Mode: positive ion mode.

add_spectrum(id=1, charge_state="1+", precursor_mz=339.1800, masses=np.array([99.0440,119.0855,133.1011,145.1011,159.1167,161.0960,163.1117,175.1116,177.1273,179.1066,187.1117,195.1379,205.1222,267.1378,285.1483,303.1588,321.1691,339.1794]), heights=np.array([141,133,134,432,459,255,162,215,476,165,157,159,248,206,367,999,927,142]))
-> Tentative composition C18H27O6+. Observed at 4.3 min.
Annotated peaks: 339.1794 C18H27O6+ (precursor); 321.1691 C18H25O5+ loss of H2O; 303.1588 C18H23O4+ loss of 2 H2O; 285.1483 C18H21O3+ loss of 3 H2O; 267.1378 C18H19O2+ loss of H8O4; 205.1222 C13H17O2+; 195.1379 C12H19O2+; 187.1117 C13H15O+; 179.1066 C11H15O2+; 177.1273 C12H17O+; 175.1116 C12H15O+; 163.1117 C11H15O+; 161.0960 C11H13O+; 159.1167 C12H15+; 145.1011 C11H13+; 133.1011 C10H13+; 119.0855 C9H11+; 99.0440 C5H7O2+

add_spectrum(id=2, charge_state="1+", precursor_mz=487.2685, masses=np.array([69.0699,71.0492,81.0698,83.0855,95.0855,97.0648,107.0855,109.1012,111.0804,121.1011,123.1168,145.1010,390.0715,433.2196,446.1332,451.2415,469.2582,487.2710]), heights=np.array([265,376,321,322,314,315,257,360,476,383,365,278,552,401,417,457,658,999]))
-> Composition C28H39O7+; not identified further. Observed at 4.5 min.
Annotated peaks: 487.2710 C28H39O7+ (precursor); 469.2582 C28H37O6+ loss of H2O; 145.1010 C11H13+; 123.1168 C9H15+; 111.0804 C7H11O+; 109.1012 C8H13+; 107.0855 C8H11+; 97.0648 C6H9O+; 95.0855 C7H11+; 83.0855 C6H11+; 81.0698 C6H9+; 71.0492 C4H7O+; 69.0699 C5H9+

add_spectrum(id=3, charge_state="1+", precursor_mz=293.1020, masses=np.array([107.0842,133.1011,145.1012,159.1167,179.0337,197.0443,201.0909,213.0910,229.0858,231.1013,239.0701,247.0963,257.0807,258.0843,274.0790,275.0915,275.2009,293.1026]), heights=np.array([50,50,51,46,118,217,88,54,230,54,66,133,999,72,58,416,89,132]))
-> [M+H]+ of C15H16O6. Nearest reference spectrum Altenuene, c12cc(OC)cc(O)c1C(=O)OC1(C)CC(O)C(O)C=C21; the fit is partial, so an isomer is as likely. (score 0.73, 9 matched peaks). Observed at 4.3 min.
Annotated peaks: 293.1026 C15H17O6+ (precursor); 275.0915 C15H15O5+ loss of H2O; 257.0807 C15H13O4+ loss of 2 H2O; 247.0963 C14H15O4+ loss of CH2O2; 239.0701 C15H11O3+ loss of 3 H2O; 231.1013 C14H15O3+ loss of CH2O3; 229.0858 C14H13O3+ loss of CH2O2 + H2O; 213.0910 C14H13O2+ loss of CH4O4

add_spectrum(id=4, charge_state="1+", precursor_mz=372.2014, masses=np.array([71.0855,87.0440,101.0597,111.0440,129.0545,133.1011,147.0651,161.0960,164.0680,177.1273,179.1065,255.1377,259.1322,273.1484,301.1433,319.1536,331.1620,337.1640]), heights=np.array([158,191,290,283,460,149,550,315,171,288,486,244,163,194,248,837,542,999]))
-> Composition C18H30NO7+; not identified further. Observed at 4.4 min.
Annotated peaks: 337.1640 C18H25O6+ loss of H2O + NH3; 331.1620 C15H25NO7+•; 319.1536 C18H23O5+ loss of 2 H2O + NH3; 301.1433 C18H21O4+ loss of H9NO3; 273.1484 C17H21O3+ loss of CH9NO4; 259.1322 C16H19O3+; 255.1377 C17H19O2+; 179.1065 C11H15O2+; 177.1273 C12H17O+; 161.0960 C11H13O+; 147.0651 C6H11O4+; 133.1011 C10H13+; 129.0545 C6H9O3+; 111.0440 C6H7O2+; 101.0597 C5H9O2+; 87.0440 C4H7O2+; 71.0855 C5H11+

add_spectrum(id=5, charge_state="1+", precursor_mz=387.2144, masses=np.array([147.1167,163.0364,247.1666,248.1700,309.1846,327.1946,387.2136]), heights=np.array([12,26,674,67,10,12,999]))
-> Ion C21H32NaO5+, likely [M+Na]+ of C21H32O5; structure open. Observed at 4.5 min.
Annotated peaks: 387.2136 C21H32NaO5+ (precursor); 247.1666 C14H24NaO2+
Candidates for C21H32O5 [M+Na]+, with the chance of each: Talarolutin B, CC1CC(=O)C2=C(O1)OC1(C)CCC3C(C)(C)C(O)CC(O)C3(C)C1C2, p=22%; Tricycloalternarene 6a, CC(CCC(O)C(C)(C)O)C1=CCC2(C)OC3=C(CC12)C(=O)CCC3O, p=11%; Tricycloalternarene E, CC(CO)CCCC(C)C1=CCC2(C)OC3=C(CC12O)C(=O)C(O)CC3, p=11%; Tricycloalternarene 6b, CC(CCC(O)C(C)(C)O)C1=CCC2(C)OC3=C(CC12)C(=O)C(O)CC3, p=8%; not listed, p=48%

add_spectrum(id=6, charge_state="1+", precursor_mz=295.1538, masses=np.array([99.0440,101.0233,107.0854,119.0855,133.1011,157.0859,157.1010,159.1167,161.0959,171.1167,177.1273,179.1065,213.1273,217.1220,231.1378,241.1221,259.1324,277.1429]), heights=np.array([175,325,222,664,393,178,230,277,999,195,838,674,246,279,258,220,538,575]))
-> Composition C16H23O5+; not identified further. Observed at 4.5 min.
Annotated peaks: 277.1429 C16H21O4+ loss of H2O; 259.1324 C16H19O3+ loss of 2 H2O; 241.1221 C16H17O2+ loss of 3 H2O; 231.1378 C15H19O2+ loss of CH2O2 + H2O; 217.1220 C14H17O2+ loss of C2H6O3; 213.1273 C15H17O+ loss of CH6O4; 179.1065 C11H15O2+; 177.1273 C12H17O+; 171.1167 C13H15+; 161.0959 C11H13O+; 159.1167 C12H15+; 157.1010 C12H13+; 157.0859 C8H13O3+; 133.1011 C10H13+; 119.0855 C9H11+; 107.0854 C8H11+; 101.0233 C4H5O3+; 99.0440 C5H7O2+

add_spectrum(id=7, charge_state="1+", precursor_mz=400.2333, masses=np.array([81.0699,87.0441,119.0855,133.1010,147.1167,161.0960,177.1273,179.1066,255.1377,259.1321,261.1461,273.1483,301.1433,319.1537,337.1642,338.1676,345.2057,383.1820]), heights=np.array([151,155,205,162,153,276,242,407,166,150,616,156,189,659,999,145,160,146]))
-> Ion C20H34NO7+, likely [M+NH4]+ of C20H30O7; structure open. Observed at 4.3 min.
Annotated peaks: 337.1642 C18H25O6+ loss of C2H9NO; 319.1537 C18H23O5+ loss of C2H11NO2; 301.1433 C18H21O4+ loss of C2H13NO3; 273.1483 C17H21O3+; 255.1377 C17H19O2+; 179.1066 C11H15O2+; 177.1273 C12H17O+; 161.0960 C11H13O+; 147.1167 C11H15+; 133.1010 C10H13+; 119.0855 C9H11+; 87.0441 C4H7O2+; 81.0699 C6H9+

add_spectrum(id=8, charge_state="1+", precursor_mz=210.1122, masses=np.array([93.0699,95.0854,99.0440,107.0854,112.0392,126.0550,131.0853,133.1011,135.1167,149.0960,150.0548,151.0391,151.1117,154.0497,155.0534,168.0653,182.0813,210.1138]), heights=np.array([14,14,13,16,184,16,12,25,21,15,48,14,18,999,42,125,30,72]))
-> Ion C11H16NO3+, likely [M+H]+ of C11H15NO3; structure open. Observed at 4.3 min.
Annotated peaks: 210.1138 C11H16NO3+ (precursor); 168.0653 C8H10NO3+ loss of C3H6; 154.0497 C7H8NO3+ loss of C4H8; 150.0548 C8H8NO2+ loss of C3H8O; 112.0392 C5H6NO2+ loss of C6H10O

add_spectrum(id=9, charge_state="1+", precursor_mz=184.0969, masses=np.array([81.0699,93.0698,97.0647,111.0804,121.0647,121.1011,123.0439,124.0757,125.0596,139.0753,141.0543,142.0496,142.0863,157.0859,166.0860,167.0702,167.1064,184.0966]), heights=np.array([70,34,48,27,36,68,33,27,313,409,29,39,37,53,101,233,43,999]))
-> Ion C9H14NO3+, likely [M+H]+ of C9H13NO3; structure open. Observed at 4.3 min.
Annotated peaks: 184.0966 C9H14NO3+ (precursor); 167.0702 C9H11O3+ loss of NH3; 166.0860 C9H12NO2+ loss of H2O; 157.0859 C8H13O3+ loss of HCN; 142.0863 C7H12NO2+ loss of C2H2O; 142.0496 C6H8NO3+ loss of C3H6; 141.0543 C7H9O3+ loss of C2H5N; 139.0753 C8H11O2+ loss of CH3NO; 125.0596 C7H9O2+ loss of C2H5NO; 124.0757 C7H10NO+ loss of C2H4O2; 123.0439 C7H7O2+ loss of C2H7NO; 121.0647 C8H9O+ loss of CH5NO2; 111.0804 C7H11O+ loss of C2H3NO2; 97.0647 C6H9O+ loss of C3H5NO2; 93.0698 C7H9+ loss of C2H5NO3; 81.0699 C6H9+
Candidates for C9H13NO3 [M+H]+, with the chance of each: 3-Aipta, CC(=O)C1=C(O)C(C(C)C)NC1=O, p=15%; not listed, p=85%

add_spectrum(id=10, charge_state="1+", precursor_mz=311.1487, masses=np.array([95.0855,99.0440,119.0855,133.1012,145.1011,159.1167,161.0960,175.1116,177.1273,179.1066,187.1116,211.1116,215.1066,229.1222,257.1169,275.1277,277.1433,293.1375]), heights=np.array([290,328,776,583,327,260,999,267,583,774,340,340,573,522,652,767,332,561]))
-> Ion C16H23O6+, likely [M+H]+ of C16H22O6; structure open. Observed at 4.2 min.
Annotated peaks: 293.1375 C16H21O5+ loss of H2O; 275.1277 C16H19O4+ loss of 2 H2O; 257.1169 C16H17O3+ loss of 3 H2O; 229.1222 C15H17O2+ loss of CH6O4; 215.1066 C14H15O2+ loss of C2H8O4; 211.1116 C15H15O+; 187.1116 C13H15O+; 179.1066 C11H15O2+; 177.1273 C12H17O+; 175.1116 C12H15O+; 161.0960 C11H13O+; 159.1167 C12H15+; 145.1011 C11H13+; 133.1012 C10H13+; 119.0855 C9H11+; 99.0440 C5H7O2+; 95.0855 C7H11+

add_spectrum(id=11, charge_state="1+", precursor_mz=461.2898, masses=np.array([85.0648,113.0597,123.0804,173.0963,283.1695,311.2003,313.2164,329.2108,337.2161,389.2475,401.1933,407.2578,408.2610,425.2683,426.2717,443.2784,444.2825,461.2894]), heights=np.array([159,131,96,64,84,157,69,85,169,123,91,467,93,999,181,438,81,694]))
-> Composition C27H41O6+; not identified further. Likely class: Steroids and steroid derivatives. Observed at 4.3 min.
Annotated peaks: 461.2894 C27H41O6+ (precursor); 443.2784 C27H39O5+ loss of H2O; 425.2683 C27H37O4+ loss of 2 H2O; 407.2578 C27H35O3+ loss of 3 H2O; 389.2475 C27H33O2+ loss of H8O4; 329.2108 C21H29O3+; 313.2164 C21H29O2+; 311.2003 C21H27O2+; 283.1695 C19H23O2+; 173.0963 C12H13O+; 123.0804 C8H11O+; 113.0597 C6H9O2+; 85.0648 C5H9O+

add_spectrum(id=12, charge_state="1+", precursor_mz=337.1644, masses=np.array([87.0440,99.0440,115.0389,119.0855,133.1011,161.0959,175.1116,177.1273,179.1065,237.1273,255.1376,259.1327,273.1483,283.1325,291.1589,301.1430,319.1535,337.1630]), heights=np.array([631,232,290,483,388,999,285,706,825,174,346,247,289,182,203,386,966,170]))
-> Composition C18H25O6+; not identified further. Observed at 4.3 min.
Annotated peaks: 337.1630 C18H25O6+ (precursor); 319.1535 C18H23O5+ loss of H2O; 301.1430 C18H21O4+ loss of 2 H2O; 291.1589 C17H23O4+ loss of CH2O2; 283.1325 C18H19O3+ loss of 3 H2O; 273.1483 C17H21O3+ loss of CH2O2 + H2O; 259.1327 C16H19O3+ loss of C2H6O3; 255.1376 C17H19O2+ loss of CH6O4; 237.1273 C17H17O+; 179.1065 C11H15O2+; 177.1273 C12H17O+; 175.1116 C12H15O+; 161.0959 C11H13O+; 133.1011 C10H13+; 119.0855 C9H11+; 115.0389 C5H7O3+; 99.0440 C5H7O2+; 87.0440 C4H7O2+

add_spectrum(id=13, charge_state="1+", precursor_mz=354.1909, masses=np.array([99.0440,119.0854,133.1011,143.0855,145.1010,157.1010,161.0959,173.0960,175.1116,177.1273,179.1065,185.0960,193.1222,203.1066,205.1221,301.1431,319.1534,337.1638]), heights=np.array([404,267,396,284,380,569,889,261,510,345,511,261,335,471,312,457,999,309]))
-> Ion C18H28NO6+, likely [M+NH4]+ of C18H24O6; structure open. Observed at 4.2 min.
Annotated peaks: 337.1638 C18H25O6+ loss of NH3; 319.1534 C18H23O5+ loss of H2O + NH3; 301.1431 C18H21O4+ loss of 2 H2O + NH3; 205.1221 C13H17O2+; 203.1066 C13H15O2+; 193.1222 C12H17O2+; 185.0960 C13H13O+; 179.1065 C11H15O2+; 177.1273 C12H17O+; 175.1116 C12H15O+; 173.0960 C12H13O+; 161.0959 C11H13O+; 157.1010 C12H13+; 145.1010 C11H13+; 143.0855 C11H11+; 133.1011 C10H13+; 119.0854 C9H11+; 99.0440 C5H7O2+

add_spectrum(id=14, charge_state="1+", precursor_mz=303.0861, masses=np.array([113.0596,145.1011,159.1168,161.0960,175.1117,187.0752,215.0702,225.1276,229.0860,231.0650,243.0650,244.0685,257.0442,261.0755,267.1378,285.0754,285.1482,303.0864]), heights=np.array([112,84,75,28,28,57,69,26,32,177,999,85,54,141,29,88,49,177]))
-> Composition C16H15O6+; not identified further. Observed at 4.3 min.
Annotated peaks: 303.0864 C16H15O6+ (precursor); 285.0754 C16H13O5+ loss of H2O; 261.0755 C14H13O5+ loss of C2H2O; 257.0442 C14H9O5+ loss of C2H6O; 243.0650 C14H11O4+ loss of C2H4O2; 231.0650 C13H11O4+ loss of C3H4O2; 215.0702 C13H11O3+ loss of C3H4O3; 187.0752 C12H11O2+; 113.0596 C6H9O2+

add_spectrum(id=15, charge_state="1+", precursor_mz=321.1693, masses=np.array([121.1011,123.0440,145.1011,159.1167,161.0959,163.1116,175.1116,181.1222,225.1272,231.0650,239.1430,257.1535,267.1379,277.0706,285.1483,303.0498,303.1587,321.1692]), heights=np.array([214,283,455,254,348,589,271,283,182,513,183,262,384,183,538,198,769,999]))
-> Composition C18H25O5+; not identified further. Observed at 4.4 min.
Annotated peaks: 321.1692 C18H25O5+ (precursor); 303.1587 C18H23O4+ loss of H2O; 285.1483 C18H21O3+ loss of 2 H2O; 267.1379 C18H19O2+ loss of 3 H2O; 257.1535 C17H21O2+ loss of CH2O2 + H2O; 239.1430 C17H19O+ loss of CH6O4; 225.1272 C16H17O+ loss of C2H8O4; 181.1222 C11H17O2+; 175.1116 C12H15O+; 163.1116 C11H15O+; 161.0959 C11H13O+; 159.1167 C12H15+; 145.1011 C11H13+; 123.0440 C7H7O2+

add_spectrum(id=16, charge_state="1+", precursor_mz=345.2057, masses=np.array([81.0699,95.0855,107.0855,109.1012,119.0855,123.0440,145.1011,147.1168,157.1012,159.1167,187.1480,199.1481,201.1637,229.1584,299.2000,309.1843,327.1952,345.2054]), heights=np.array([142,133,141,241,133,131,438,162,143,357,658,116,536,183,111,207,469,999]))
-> Composition C21H29O4+; not identified further. Observed at 4.3 min.
Annotated peaks: 345.2054 C21H29O4+ (precursor); 327.1952 C21H27O3+ loss of H2O; 309.1843 C21H25O2+ loss of 2 H2O; 299.2000 C20H27O2+ loss of CH2O2; 229.1584 C16H21O+; 201.1637 C15H21+; 199.1481 C15H19+; 187.1480 C14H19+; 159.1167 C12H15+; 157.1012 C12H13+; 147.1168 C11H15+; 145.1011 C11H13+; 123.0440 C7H7O2+; 119.0855 C9H11+; 109.1012 C8H13+; 107.0855 C8H11+; 95.0855 C7H11+; 81.0699 C6H9+

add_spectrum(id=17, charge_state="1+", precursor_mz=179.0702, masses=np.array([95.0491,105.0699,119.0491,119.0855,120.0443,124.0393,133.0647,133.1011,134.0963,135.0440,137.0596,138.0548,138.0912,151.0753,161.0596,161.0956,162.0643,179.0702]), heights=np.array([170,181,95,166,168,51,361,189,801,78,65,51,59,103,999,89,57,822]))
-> Ion C10H11O3+, likely [M+H]+ of C10H10O3; structure open. Observed at 4.5 min.
Annotated peaks: 179.0702 C10H11O3+ (precursor); 161.0596 C10H9O2+ loss of H2O; 151.0753 C9H11O2+ loss of CO; 137.0596 C8H9O2+ loss of C2H2O; 135.0440 C8H7O2+ loss of C2H4O; 133.0647 C9H9O+ loss of CH2O2; 119.0491 C8H7O+ loss of C2H4O2; 105.0699 C8H9+ loss of C2H2O3; 95.0491 C6H7O+ loss of C4H4O2

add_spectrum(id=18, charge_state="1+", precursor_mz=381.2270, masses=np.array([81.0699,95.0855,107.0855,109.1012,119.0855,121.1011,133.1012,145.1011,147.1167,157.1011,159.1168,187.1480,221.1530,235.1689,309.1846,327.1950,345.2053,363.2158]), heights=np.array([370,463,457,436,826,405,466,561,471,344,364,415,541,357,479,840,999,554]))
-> Composition C21H33O6+; not identified further. Likely class: Prenol lipids. Observed at 4.3 min.
Annotated peaks: 363.2158 C21H31O5+ loss of H2O; 345.2053 C21H29O4+ loss of 2 H2O; 327.1950 C21H27O3+ loss of 3 H2O; 309.1846 C21H25O2+ loss of H8O4; 235.1689 C15H23O2+; 221.1530 C14H21O2+; 187.1480 C14H19+; 159.1168 C12H15+; 157.1011 C12H13+; 147.1167 C11H15+; 145.1011 C11H13+; 133.1012 C10H13+; 119.0855 C9H11+; 109.1012 C8H13+; 107.0855 C8H11+; 95.0855 C7H11+; 81.0699 C6H9+

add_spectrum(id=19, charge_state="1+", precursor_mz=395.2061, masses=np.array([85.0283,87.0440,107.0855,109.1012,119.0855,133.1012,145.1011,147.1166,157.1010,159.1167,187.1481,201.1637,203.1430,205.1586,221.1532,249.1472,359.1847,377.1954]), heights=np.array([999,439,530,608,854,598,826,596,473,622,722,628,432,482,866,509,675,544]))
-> Composition C21H31O7+; not identified further. Observed at 4.3 min.
Annotated peaks: 377.1954 C21H29O6+ loss of H2O; 359.1847 C21H27O5+ loss of 2 H2O; 221.1532 C14H21O2+; 205.1586 C14H21O+; 203.1430 C14H19O+; 201.1637 C15H21+; 187.1481 C14H19+; 159.1167 C12H15+; 157.1010 C12H13+; 147.1166 C11H15+; 145.1011 C11H13+; 133.1012 C10H13+; 119.0855 C9H11+; 109.1012 C8H13+; 107.0855 C8H11+; 87.0440 C4H7O2+; 85.0283 C4H5O2+

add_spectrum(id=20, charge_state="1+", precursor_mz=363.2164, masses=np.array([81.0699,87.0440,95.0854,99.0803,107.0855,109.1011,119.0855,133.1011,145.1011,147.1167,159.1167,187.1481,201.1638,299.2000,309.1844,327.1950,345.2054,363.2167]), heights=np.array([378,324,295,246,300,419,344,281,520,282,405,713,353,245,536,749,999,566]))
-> Composition C21H31O5+; not identified further. Observed at 4.5 min.
Annotated peaks: 363.2167 C21H31O5+ (precursor); 345.2054 C21H29O4+ loss of H2O; 327.1950 C21H27O3+ loss of 2 H2O; 309.1844 C21H25O2+ loss of 3 H2O; 299.2000 C20H27O2+ loss of CH2O2 + H2O; 201.1638 C15H21+; 187.1481 C14H19+; 159.1167 C12H15+; 147.1167 C11H15+; 145.1011 C11H13+; 133.1011 C10H13+; 119.0855 C9H11+; 109.1011 C8H13+; 107.0855 C8H11+; 99.0803 C6H11O+; 95.0854 C7H11+; 87.0440 C4H7O2+; 81.0699 C6H9+

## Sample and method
Organism or sample type: Alternaria
Acquired on: Q Exactive
Study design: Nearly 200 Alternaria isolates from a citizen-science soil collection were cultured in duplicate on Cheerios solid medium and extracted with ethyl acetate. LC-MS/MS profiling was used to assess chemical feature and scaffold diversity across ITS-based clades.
Material: fungal culture extract
Time: 3 weeks
Method: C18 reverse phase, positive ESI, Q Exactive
Extract: ethyl acetate
Project: Chemical and Genetic Fungal Diversity
Keywords: LCMS, ALTERNARIA
Repository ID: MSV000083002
